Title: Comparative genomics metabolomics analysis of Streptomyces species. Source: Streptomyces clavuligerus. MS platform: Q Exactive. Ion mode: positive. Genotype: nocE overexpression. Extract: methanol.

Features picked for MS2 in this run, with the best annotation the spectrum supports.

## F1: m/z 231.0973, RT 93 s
82.0657 9 C5H8N+
128.0707 100 C6H10NO2+
170.0811 14 C8H12NO3+ (CH3NO2 lost)
173.0920 14 C7H13N2O3+ (C2H2O2 lost)
191.1025 5
Annotation: Ion formula C9H15N2O5+; adduct and structure open. Likely class: Carboxylic acids and derivatives. (p = 0.99)

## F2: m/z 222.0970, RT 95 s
70.0658 5
71.0498 5 C4H7O+
80.0501 5 C5H6N+
82.0657 21
86.0606 23 C4H8NO+
87.0446 21 C4H7O2+
88.0399 12 C3H6NO2+
90.0555 77
98.0605 42 C5H8NO+
114.0552 9 C5H8NO2+
115.0392 6
116.0709 98 C5H10NO2+
126.0551 21 C6H8NO2+ (C2H8O4 lost)
128.0707 9
140.0707 8 C7H10NO2+ (CH6O4 lost)
144.0655 66 C6H10NO3+ (C2H6O3 lost)
158.0811 17 C7H12NO3+ (CH2O2 + H2O lost)
162.0761 75 C6H12NO4+ (C2H4O2 lost)
176.0917 68 C7H14NO4+ (CH2O2 lost)
186.0761 19 C8H12NO4+ (2 H2O lost)
204.0866 39 C8H14NO5+ (H2O lost)
222.0971 100 C8H16NO6+ (precursor)
Annotation: Level 3: related to the [M+H]+ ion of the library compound, O=C(O)CC(NCC(O)C(O)CO)C(=O)O, with -O (-15.9949 Da). That gives C8H15NO6 ([M+H]+). Treat the relationship as a lead only.

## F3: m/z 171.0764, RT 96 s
70.0659 100 C4H8N+
72.0815 18 C4H10N+ (C3HNO3 lost)
74.0608 11 C3H8NO+ (C4H3NO2 lost)
82.0658 12 C5H8N+ (C2H3NO3 lost)
84.0450 24 C4H6NO+ (C3H5NO2 lost)
84.0814 21 C5H10N+ (C2HNO3 lost)
85.0402 12 C3H5N2O+ (C4H6O2 lost)
86.0606 23 C4H8NO+ (C3H3NO2 lost)
86.0970 11
90.9483 7
113.0350 11 C4H5N2O2+ (C3H6O lost)
114.0552 13 C5H8NO2+ (C2H3NO lost)
116.0709 14 C5H10NO2+ (C2HNO lost)
127.0867 15 C6H11N2O+ (CO2 lost)
128.0708 45 C6H10NO2+ (HNCO lost)
128.9509 12
130.0500 20 C5H8NO3+ (C2H3N lost)
146.9614 16
155.0446 10 C6H7N2O3+ (CH4 lost)
155.0811 7
156.0656 7
156.1021 8
Annotation: Ion formula C7H11N2O3+; adduct and structure open. (p = 0.99)

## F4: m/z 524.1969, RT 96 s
91.0549 5 C7H7+
119.0494 17 C8H7O+
123.0443 23 C7H7O2+
136.0757 78
147.0440 12 C9H7O2+
165.0547 71 C9H9O3+
182.0812 100 C9H12NO3+
Annotation: Formula only (level 4): ion C21H34NO14+; adduct uncertain.

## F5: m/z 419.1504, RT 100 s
70.0658 5 C4H8N+
88.0760 5 C4H10NO+
183.0771 6 C8H11N2O3+
210.0794 100 C7H16NO4S+
211.0826 18
212.0741 79 C10H14NO2S+
226.0826 5
326.0817 5
344.0911 7
Annotation: Ion formula C14H31N2O8S2+; adduct and structure open. Likely class: Oxazinanes. (p = 0.97)

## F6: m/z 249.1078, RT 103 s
70.0658 38 C4H8N+
74.0607 13 C3H8NO+
82.0657 5 C5H8N+
84.0449 11 C4H6NO+
86.0605 8 C4H8NO+
88.0398 8 C3H6NO2+
90.0554 14 C3H8NO2+
98.0604 100 C5H8NO+
102.0553 13 C4H8NO2+
114.0552 57 C5H8NO2+
120.0657 15 C4H10NO3+
134.0965 5
143.0813 6 C6H11N2O2+
158.0811 17 C7H12NO3+ (C2H5NO3 lost)
169.0970 5 C8H13N2O2+ (CH4O4 lost)
171.0764 5 C7H11N2O3+ (C2H6O3 lost)
185.0920 6 C8H13N2O3+ (CH2O2 + H2O lost)
189.0868 10 C7H13N2O4+ (C2H4O2 lost)
203.1025 11 C8H15N2O4+ (CH2O2 lost)
231.0974 13 C9H15N2O5+ (H2O lost)
232.1006 6
249.1076 25 C9H17N2O6+ (precursor)
Annotation: C9H17N2O6+; most likely C9H16N2O6 as [M+H]+. No structure assigned. Likely class: Carboxylic acids and derivatives. (p = 0.96)

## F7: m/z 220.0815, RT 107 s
84.0449 32 C4H6NO+
85.0289 9 C4H5O2+
90.0554 4 C3H8NO2+
96.0448 41 C5H6NO+
110.0603 6 C6H8NO+
112.0396 4 C5H6NO2+
114.0552 100 C5H8NO2+
132.0656 10 C5H10NO3+ (C3H4O3 lost)
138.0549 21 C7H8NO2+ (CH6O4 lost)
142.0499 72 C6H8NO3+ (C2H6O3 lost)
150.0761 5 C5H12NO4+ (C3H2O2 lost)
156.0654 25 C7H10NO3+ (CH2O2 + H2O lost)
160.0604 75 C6H10NO4+ (C2H4O2 lost)
174.0760 67 C7H12NO4+ (CH2O2 lost)
178.0709 7 C6H12NO5+ (C2H2O lost)
184.0604 30 C8H10NO4+ (2 H2O lost)
220.0815 49 C8H14NO6+ (precursor)
Annotation: C8H14NO6+; most likely C8H13NO6 as [M+H]+. No structure assigned. Likely class: Carboxylic acids and derivatives. (p = 0.96).
Structure candidates for C8H13NO6 [M+H]+, most likely first: 2-(2-carboxyethylamino)pentanedioic acid, O=C(O)CCNC(CCC(=O)O)C(=O)O 18%; 2-(1-carboxyethylamino)pentanedioic acid, CC(NC(CCC(=O)O)C(=O)O)C(=O)O 7%; CC(=O)NC1C(=O)OC(CO)C(O)C1O 3%; none of these 72%

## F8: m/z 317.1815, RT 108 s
70.0658 40 C4H8N+
72.0815 100 C4H10N+
84.0450 30 C4H6NO+
84.0813 31 C5H10N+
86.0970 29 C5H12N+
87.1003 11
90.0555 36 C3H8NO2+
102.0553 20 C4H8NO2+
116.0709 34 C5H10NO2+
129.1024 16 C6H13N2O+
130.0864 18 C6H12NO2+
133.0609 13 C4H9N2O3+
138.0913 11 C8H12NO+
143.1179 41 C7H15N2O+
148.0605 19 C5H10NO4+
157.1337 12 C8H17N2O+
158.1373 15
171.1128 24 C8H15N2O2+
183.1129 61 C9H15N2O2+
201.1233 35 C9H17N2O3+
211.1075 17 C10H15N2O3+
217.1180 12 C9H17N2O4+
Annotation: C13H25N4O5+; most likely C13H24N4O5 as [M+H]+. No structure assigned. (p = 0.79)

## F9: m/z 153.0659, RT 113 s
70.0659 5 C4H8N+ (C3HNO2 lost)
80.0501 16 C5H6N+ (C2H3NO2 lost)
80.9636 6
82.0658 38 C5H8N+ (C2HNO2 lost)
108.0448 23 C6H6NO+ (CH3NO lost)
110.0353 11
110.0604 100 C6H8NO+ (HNCO lost)
111.0559 4 C5H7N2O+ (C2H2O lost)
112.0873 5
125.0712 9 C6H9N2O+ (CO lost)
136.0394 71 C7H6NO2+ (NH3 lost)
153.0659 62 C7H9N2O2+ (precursor)
Annotation: C7H9N2O2+; most likely C7H8N2O2 as [M+H]+. No structure assigned. (p = 0.72)

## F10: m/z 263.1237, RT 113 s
70.0658 100 C4H8N+
82.0657 7 C5H8N+
86.0606 71 C4H8NO+
88.0398 9 C3H6NO2+
98.0605 25 C5H8NO+
112.0760 52 C6H10NO+
114.0552 21 C5H8NO2+
116.0709 20 C5H10NO2+
128.0708 53 C6H10NO2+
144.0656 7 C6H10NO3+
158.0812 25 C7H12NO3+
203.1026 11 C8H15N2O4+ (C2H4O2 lost)
217.1183 16 C9H17N2O4+ (CH2O2 lost)
245.1132 8 C10H17N2O5+ (H2O lost)
263.1237 45 C10H19N2O6+ (precursor)
Annotation: C10H19N2O6+; most likely C10H18N2O6 as [M+H]+. No structure assigned. Likely class: Carboxylic acids and derivatives. (p = 0.99)

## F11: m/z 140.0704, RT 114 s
70.0658 10 C4H8N+ (C3H2O2 lost)
80.0501 52 C5H6N+ (C2H4O2 lost)
84.0451 6 C4H6NO+ (C3H4O lost)
94.0656 60 C6H8N+ (CH2O2 lost)
96.0448 12 C5H6NO+ (C2H4O lost)
98.0605 12 C5H8NO+ (C2H2O lost)
108.0448 43 C6H6NO+ (CH4O lost)
112.0397 14 C5H6NO2+ (C2H4 lost)
112.0760 20 C6H10NO+ (CO lost)
116.9664 21
116.9726 10
122.0603 28 C7H8NO+ (H2O lost)
126.0551 100 C6H8NO2+ (CH2 lost)
138.0550 8
140.0707 69 C7H10NO2+ (precursor)
Annotation: C7H10NO2+; most likely C7H9NO2 as [M+H]+. No structure assigned. (p = 0.91)

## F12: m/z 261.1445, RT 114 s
86.0970 100 C5H12N+
148.0604 18 C5H10NO4+
261.1444 10 C11H21N2O5+ (precursor)
Annotation: Ion formula C11H21N2O5+; adduct and structure open. Likely class: Carboxylic acids and derivatives. (p = 1.00)

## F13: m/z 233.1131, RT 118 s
72.0815 100 C4H10N+
82.0657 5
86.0970 11 C5H12N+
88.0399 67 C3H6NO2+
98.0241 7 C4H4NO2+
99.0921 10 C5H11N2+
110.0240 10 C5H4NO2+
118.0865 67 C5H12NO2+
127.0868 41 C6H11N2O+
141.1022 4 C7H13N2O+ (C2H4O4 lost)
142.0863 18 C7H12NO2+ (C2H5NO3 lost)
152.0706 55 C8H10NO2+ (CH7NO3 lost)
169.0970 11 C8H13N2O2+ (CH2O2 + H2O lost)
170.0812 8 C8H12NO3+ (CH5NO2 lost)
173.0921 21 C7H13N2O3+ (C2H4O2 lost)
187.1077 71 C8H15N2O3+ (CH2O2 lost)
198.0761 31 C9H12NO4+ (H2O + NH3 lost)
215.1027 9 C9H15N2O4+ (H2O lost)
233.1131 15 C9H17N2O5+ (precursor)
Annotation: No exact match. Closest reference: aspartylleucine, CC(C)CC(NC(=O)C(N)CC(=O)O)C(=O)O ([M+H]+ 247.1288), shifted by -14.0157 (-CH2). So [M+H]+ of C9H16N2O5. Most simply one CH2 fewer (demethylated form or lower homolog), position undetermined. Treat the relationship as a lead only.

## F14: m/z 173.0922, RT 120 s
70.0659 100 C4H8N+
72.0815 8 C4H10N+
74.0608 5 C3H8NO+ (C4H5NO2 lost)
81.0453 5 C4H5N2+ (C3H8O3 lost)
84.0450 9 C4H6NO+ (C3H7NO2 lost)
84.0814 6 C5H10N+ (C2H3NO3 lost)
86.0607 12 C4H8NO+ (C3H5NO2 lost)
86.0970 59 C5H12N+ (C2HNO3 lost)
99.0923 4 C5H11N2+ (C2H2O3 lost)
102.0555 4 C4H8NO2+ (C3H5NO lost)
112.0873 5
114.0553 9 C5H8NO2+ (C2H5NO lost)
115.0868 4 C5H11N2O+ (C2H2O2 lost)
116.0709 5 C5H10NO2+ (C2H3NO lost)
127.0504 16 C5H7N2O2+ (C2H6O lost)
127.0868 7 C6H11N2O+ (CH2O2 lost)
128.1071 7
131.0816 8 C5H11N2O2+ (C2H2O lost)
132.1021 7
138.0661 5
155.0812 5 C7H11N2O2+ (H2O lost)
173.0917 17 C7H13N2O3+ (precursor)
Annotation: C7H13N2O3+; most likely C7H12N2O3 as [M+H]+. No structure assigned. Likely class: Carboxylic acids and derivatives. (p = 0.90).
Structure candidates for C7H12N2O3 [M+H]+, most likely first: Glycyl-L-proline, NCC(=O)N1CCCC1C(=O)O 14%; none of these 86%

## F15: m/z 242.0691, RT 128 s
84.0813 5 C5H10N+
96.0448 6 C5H6NO+
123.0112 17 C3H7O3S+
166.0532 91 C5H12NO3S+ (C2H4O3 lost)
196.0641 4 C6H14NO4S+ (CH2O2 lost)
242.0690 100 C7H16NO6S+ (precursor)
Annotation: C7H16NO6S+; most likely C7H15NO6S as [M+H]+. No structure assigned. Likely class: Organic sulfonic acids and derivatives. (p = 0.93)

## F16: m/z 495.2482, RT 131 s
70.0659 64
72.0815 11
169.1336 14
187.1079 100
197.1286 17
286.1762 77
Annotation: Unknown.

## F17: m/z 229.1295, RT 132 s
70.0658 73 C4H8N+
72.0814 30 C4H10N+
82.0657 7 C5H8N+
84.0450 9 C4H6NO+
84.0813 33 C5H10N+
86.0970 8 C5H12N+
100.0761 14 C5H10NO+
102.0553 5 C4H8NO2+
112.0872 14 C5H10N3+
114.0552 7 C5H8NO2+
127.0867 8 C6H11N2O+
128.0708 47 C6H10NO2+
142.0865 9 C7H12NO2+ (C2H5N3O lost)
158.0923 8 C6H12N3O2+ (C3H5NO lost)
169.0971 7 C8H13N2O2+ (CH4N2O lost)
170.0809 19 C8H12NO3+ (CH5N3 lost)
170.0928 15 C7H12N3O2+ (C2H5NO lost)
183.1126 6
184.1087 6 C8H14N3O2+ (CH3NO lost)
201.1235 6
212.1029 40 C9H14N3O3+ (NH3 lost)
229.1294 100 C9H17N4O3+ (precursor)
Annotation: C9H17N4O3+; most likely C9H16N4O3 as [M+H]+. No structure assigned. Likely class: Carboxylic acids and derivatives. (p = 0.76)

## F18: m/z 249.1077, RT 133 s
70.0658 77 C4H8N+
72.0814 11 C4H10N+
74.0607 28 C3H8NO+
83.0608 10 C4H7N2+
84.0450 24 C4H6NO+
84.0814 23 C5H10N+
86.0606 18 C4H8NO+
86.0970 14 C5H12N+
88.0399 14 C3H6NO2+
98.0605 89 C5H8NO+
102.0554 10 C4H8NO2+
110.0716 26
114.0551 10 C5H8NO2+
116.0714 8 C5H10NO2+
127.0867 7 C6H11N2O+
130.0500 8 C5H8NO3+
132.0657 36 C5H10NO3+
142.0862 9 C7H12NO2+
144.0656 100 C6H10NO3+
148.0603 10 C5H10NO4+
231.1415 12
240.1399 13
Annotation: C9H17N2O6+; most likely C9H16N2O6 as [M+H]+. No structure assigned. Likely class: Carboxylic acids and derivatives. (p = 0.93)

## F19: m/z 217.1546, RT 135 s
72.0814 100 C4H10N+
86.0605 48 C4H8NO+
118.0864 4 C5H12NO2+ (C5H9NO lost)
125.0710 5
128.0706 6 C6H10NO2+ (C4H11NO lost)
158.0811 24 C7H12NO3+ (C3H9N lost)
171.0763 14
200.0552 7
217.1543 4 C10H21N2O3+ (precursor)
Annotation: C10H21N2O3+; most likely C10H20N2O3 as [M+H]+. No structure assigned. Likely class: Carboxylic acids and derivatives. (p = 0.96)

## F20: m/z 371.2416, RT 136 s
70.0658 100 C4H8N+
72.0814 6 C4H10N+
84.0813 9 C5H10N+
112.0872 12 C5H10N3+
115.0869 4 C5H11N2O+
116.0708 12 C5H10NO2+
129.1024 11 C6H13N2O+
157.0973 28 C7H13N2O2+
157.1087 8 C6H13N4O+
169.1336 8 C9H17N2O+
175.1188 6 C6H15N4O2+
185.0918 18 C8H13N2O3+
187.1077 14 C8H15N2O3+
211.1552 15 C10H19N4O+
213.1231 8 C10H17N2O3+
228.1816 4 C10H22N5O+
239.1503 6 C11H19N4O2+
256.1765 4 C11H22N5O2+
274.1873 5 C11H24N5O3+ (C5H7NO lost)
371.2393 67 C16H31N6O4+ (precursor)
Annotation: C16H31N6O4+; most likely C16H30N6O4 as [M+H]+. No structure assigned. (p = 0.97)

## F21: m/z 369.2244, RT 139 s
70.0658 67 C4H8N+
98.0605 5 C5H8NO+
110.0717 6 C5H8N3+
112.0873 13 C5H10N3+
113.0712 12 C5H9N2O+
115.0869 8 C5H11N2O+
116.0710 10 C5H10NO2+
124.0759 9 C7H10NO+
140.0818 6 C6H10N3O+
157.1082 5 C6H13N4O+
160.0968 59 C7H14NO3+
175.1192 16 C6H15N4O2+
185.1035 15 C7H13N4O2+
194.1290 9 C10H16N3O+
195.1128 17 C10H15N2O2+
213.1236 12 C10H17N2O3+
237.1347 11 C11H17N4O2+
254.1612 31 C11H20N5O2+
255.1450 7 C11H19N4O3+
272.1716 37 C11H22N5O3+ (C5H7NO lost)
352.2000 4
369.2243 100 C16H29N6O4+ (precursor)
Annotation: C16H29N6O4+; most likely C16H28N6O4 as [M+H]+. No structure assigned. Likely class: Polypeptides. (p = 0.96)

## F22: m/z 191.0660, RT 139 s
70.0658 14 C4H8N+
73.0113 17
74.0607 23 C3H8NO+
84.0450 100 C4H6NO+
84.0815 6 C5H10N+
85.0290 4 C4H5O2+
86.0606 11 C4H8NO+
86.0970 10
86.9905 8
87.0447 14 C4H7O2+
101.0061 9
102.0554 34 C4H8NO2+ (C2H3NO3 lost)
105.0008 4
110.0715 7
114.0553 5 C5H8NO2+ (CH3NO3 lost)
119.0164 37
120.0658 4 C4H10NO3+ (C2HNO2 lost)
128.0707 11
130.0500 65 C5H8NO3+ (CH3NO2 lost)
148.0402 5
148.0604 21 C5H10NO4+ (HNCO lost)
Annotation: C6H11N2O5+; most likely C6H10N2O5 as [M+H]+. No structure assigned. Likely class: Carboxylic acids and derivatives. (p = 0.98).
Structure candidates for C6H10N2O5 [M+H]+, most likely first: N-carbamyl-glutamine, NC(=O)NC(CCC(=O)O)C(=O)O 43%; 2-amino-5-carbamoyloxy-5-oxopentanoic acid, NC(=O)OC(=O)CCC(N)C(=O)O 4%; none of these 53%

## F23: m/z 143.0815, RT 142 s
71.0134 5 C3H3O2+ (C3H8N2 lost)
71.0498 26 C4H7O+ (C2H4N2O lost)
74.0607 40 C3H8NO+ (C3H3NO lost)
81.0341 14 C5H5O+ (CH6N2O lost)
83.0134 24 C4H3O2+ (C2H8N2 lost)
83.0497 7 C5H7O+ (CH4N2O lost)
85.0290 34 C4H5O2+ (C2H6N2 lost)
86.0323 7
86.0606 96 C4H8NO+ (C2H3NO lost)
97.0289 15 C5H5O2+ (CH6N2 lost)
99.0446 100 C5H7O2+ (CH4N2 lost)
100.0398 6 C4H6NO2+ (C2H5N lost)
101.0237 9
116.0709 7 C5H10NO2+ (HCN lost)
117.0659 7 C4H9N2O2+ (C2H2 lost)
121.9664 14
122.0195 16
127.0392 28
128.0708 16
Annotation: Ion formula C6H11N2O2+; adduct and structure open. (p = 0.97)

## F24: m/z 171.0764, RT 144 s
70.0659 100 C4H8N+
72.0815 5 C4H10N+ (C3HNO3 lost)
72.9378 5
74.0607 5 C3H8NO+ (C4H3NO2 lost)
81.0341 6 C5H5O+ (C2H6N2O2 lost)
84.0450 32 C4H6NO+ (C3H5NO2 lost)
84.0814 19 C5H10N+ (C2HNO3 lost)
85.0290 4 C4H5O2+ (C3H6N2O lost)
86.0970 19
90.9483 7
101.0713 4 C4H9N2O+ (C3H2O2 lost)
102.0555 9 C4H8NO2+ (C3H3NO lost)
114.0554 9 C5H8NO2+ (C2H3NO lost)
116.0710 9 C5H10NO2+ (C2HNO lost)
117.0662 9 C4H9N2O2+ (C3H2O lost)
127.0506 8 C5H7N2O2+ (C2H4O lost)
128.0344 5 C5H6NO3+ (C2H5N lost)
128.1072 6
130.0501 18 C5H8NO3+ (C2H3N lost)
131.9506 4
145.0608 9 C5H9N2O3+ (C2H2 lost)
149.9614 6
Annotation: Ion formula C7H11N2O3+; adduct and structure open. (p = 0.99)

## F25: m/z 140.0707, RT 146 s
80.0501 10 C5H6N+ (C2H4O2 lost)
86.0606 8 C4H8NO+ (C3H2O lost)
94.0292 19 C5H4NO+ (C2H6O lost)
94.0656 12 C6H8N+ (CH2O2 lost)
98.0605 6 C5H8NO+ (C2H2O lost)
112.0396 65 C5H6NO2+ (C2H4 lost)
112.0759 5 C6H10NO+ (CO lost)
116.9663 12
116.9726 4
122.0602 4 C7H8NO+ (H2O lost)
125.0473 37 C6H7NO2+•
140.0706 100 C7H10NO2+ (precursor)
Annotation: C7H10NO2+; most likely C7H9NO2 as [M+H]+. No structure assigned. (p = 0.74)
